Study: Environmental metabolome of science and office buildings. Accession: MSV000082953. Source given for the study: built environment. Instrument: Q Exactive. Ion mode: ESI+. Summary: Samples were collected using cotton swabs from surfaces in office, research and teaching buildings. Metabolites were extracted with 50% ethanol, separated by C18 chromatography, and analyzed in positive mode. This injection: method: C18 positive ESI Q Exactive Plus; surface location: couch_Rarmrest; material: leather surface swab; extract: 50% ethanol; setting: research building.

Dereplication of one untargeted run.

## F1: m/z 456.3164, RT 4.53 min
59.049 64 C3H7O+
89.060 2
103.075 14 C5H11O2+
117.091 9 C6H13O2+
131.070 100 C6H11O3+
132.073 4
175.133 4
189.112 6 C9H17O4+
247.154 2
439.289 4
Best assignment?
Likely formula C21H42O9 ([M+NH4]+, ion C21H46NO9+). Class: Organooxygen compounds. Confidence 0.99.
Structure candidates for C21H42O9 [M+NH4]+, most likely first: CC(O)COC(C)COC(C)COC(C)COC(C)COC(C)COC(C)C(=O)O (in silico), p=15%; CC(O)COC(C)COC(C)COC(C)COC(C)COC(C)COCCC(=O)O, p=5%; something else, p=80%

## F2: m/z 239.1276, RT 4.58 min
57.034 4 C3H5O+
59.049 79 C3H7O+
60.053 1
105.033 78 C7H5O+
106.037 3
117.091 6 C6H13O2+
123.044 2
163.075 100 C10H11O2+ loss of C3H8O2
164.079 5
Which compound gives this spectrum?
Likely formula C13H18O4 ([M+H]+, ion C13H19O4+). Confidence 0.98.
Structure candidates for C13H18O4 [M+H]+, most likely first: 2-[2-(2-methoxyethoxy)ethoxy]-1-phenylethanone, COCCOCCOCC(=O)c1ccccc1, p=14%; 1-(2-hydroxypropoxy)propan-2-yl benzoate, CC(O)COCC(C)OC(=O)c1ccccc1, p=9%; something else, p=77%

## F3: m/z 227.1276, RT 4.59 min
67.054 9 C5H7+
83.085 8 C6H11+
97.101 24 C7H13+
107.085 10 C8H11+
109.101 12 C8H13+
125.096 38 C8H13O+
167.070 41 C9H11O3+ loss of C3H8O
177.054 16
189.112 25 C9H17O4+ loss of C3H2
227.128 100 C12H19O4+ precursor
What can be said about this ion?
Ion formula C12H19O4+; adduct and structure open. Possibly formed in the source. Confidence 0.99.

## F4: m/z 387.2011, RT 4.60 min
87.044 79 C4H7O2+
97.101 89 C7H13+
115.039 57 C5H7O3+
125.096 100 C8H13O+
135.117 87 C10H15+
153.127 59 C10H17O+
189.112 72 C9H17O4+
217.143 88 C11H21O4+
255.159 48 C14H23O4+
387.200 58 C19H31O8+ precursor
Best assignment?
Ion formula C19H31O8+; adduct and structure open. Confidence 0.92.

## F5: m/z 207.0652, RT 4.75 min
84.960 7
91.054 5 C7H7+
119.049 14 C8H7O+ loss of C3H4O3
136.052 5 C8H8O2+•
147.044 19 C9H7O2+ loss of C2H4O2
151.075 12 C9H11O2+ loss of C2O2
164.047 17 C9H8O3+•
179.070 28 C10H11O3+ loss of CO
192.041 10 C10H8O4+•
207.065 100 C11H11O4+ precursor
Identity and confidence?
Likely formula C11H10O4 ([M+H]+, ion C11H11O4+). Confidence 0.97.

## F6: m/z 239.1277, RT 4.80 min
59.049 51 C3H7O+
89.060 15 C4H9O2+
95.049 4 C6H7O+
95.085 4 C7H11+
105.033 82 C7H5O+
133.086 6 C6H13O3+
153.091 4 C9H13O2+ loss of C4H6O2
163.075 100 C10H11O2+ loss of C3H8O2
164.079 6
239.126 6 C13H19O4+ precursor
Which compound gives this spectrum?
Likely formula C13H18O4 ([M+H]+, ion C13H19O4+). Class: Benzene and substituted derivatives. Confidence 0.99.
Structure candidates for C13H18O4 [M+H]+, most likely first: 1-(2-hydroxypropoxy)propan-2-yl benzoate, CC(O)COCC(C)OC(=O)c1ccccc1, p=10%; something else, p=90%

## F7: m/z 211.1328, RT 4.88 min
81.033 43 C5H5O+
83.085 23 C6H11+
95.049 21 C6H7O+
99.044 25 C5H7O2+
105.033 47 C7H5O+
133.101 21 C10H13+ loss of C2H6O3
149.060 100 C9H9O2+ loss of C3H10O
175.112 23 C12H15O+ loss of 2 H2O
193.122 51 C12H17O2+ loss of H2O
211.132 30 C12H19O3+ precursor
Identity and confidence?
Ion formula C12H19O3+; adduct and structure open. Confidence 1.00.

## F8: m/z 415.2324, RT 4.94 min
69.070 44 C5H9+
97.101 40 C7H13+
125.096 49 C8H13O+
135.117 43 C10H15+
143.070 73 C7H11O3+
153.127 28 C10H17O+
189.112 39 C9H17O4+
217.143 37 C11H21O4+
255.159 28 C14H23O4+
415.232 100 C21H35O8+ precursor
Identity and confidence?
Ion formula C21H35O8+; adduct and structure open. Confidence 0.90.

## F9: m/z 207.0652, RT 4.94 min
84.960 13
91.054 5 C7H7+
119.049 14 C8H7O+ loss of C3H4O3
143.997 8
147.044 19 C9H7O2+ loss of C2H4O2
151.075 12 C9H11O2+ loss of C2O2
164.047 18 C9H8O3+•
179.070 28 C10H11O3+ loss of CO
192.042 9 C10H8O4+•
207.065 100 C11H11O4+ precursor
Identity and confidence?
Ion formula C11H11O4+; adduct and structure open. Confidence 1.00.

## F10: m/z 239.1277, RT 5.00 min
59.049 46 C3H7O+
89.060 22 C4H9O2+
95.085 8 C7H11+
105.033 80 C7H5O+
133.086 10 C6H13O3+
137.096 7 C9H13O+
163.075 100 C10H11O2+ loss of C3H8O2
178.122 25
183.101 8 C10H15O3+ loss of C3H4O
239.127 13 C13H19O4+ precursor
Identity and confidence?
Likely formula C13H18O4 ([M+H]+, ion C13H19O4+). Class: Benzene and substituted derivatives. Confidence 0.93.

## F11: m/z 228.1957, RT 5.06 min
67.054 31 C5H7+
69.070 21 C5H9+
81.070 39 C6H9+
83.085 47 C6H11+
95.085 100 C7H11+
97.101 36 C7H13+
109.101 78 C8H13+
133.101 22 C10H13+ loss of C3H13NO2
175.148 66 C13H19+ loss of 2 H2O + NH3
193.159 35 C13H21O+ loss of H2O + NH3
What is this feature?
Ion formula C13H26NO2+; adduct and structure open. Class: Fatty Acyls. Confidence 1.00.

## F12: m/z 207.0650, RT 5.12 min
84.960 22
102.970 5
119.049 14 C8H7O+ loss of C3H4O3
143.997 13
147.044 18 C9H7O2+ loss of C2H4O2
151.075 12 C9H11O2+ loss of C2O2
164.047 17 C9H8O3+•
179.070 26 C10H11O3+ loss of CO
192.042 10 C10H8O4+•
207.065 100 C11H11O4+ precursor
Which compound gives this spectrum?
Likely formula C11H10O4 ([M+H]+, ion C11H11O4+). Confidence 0.96.
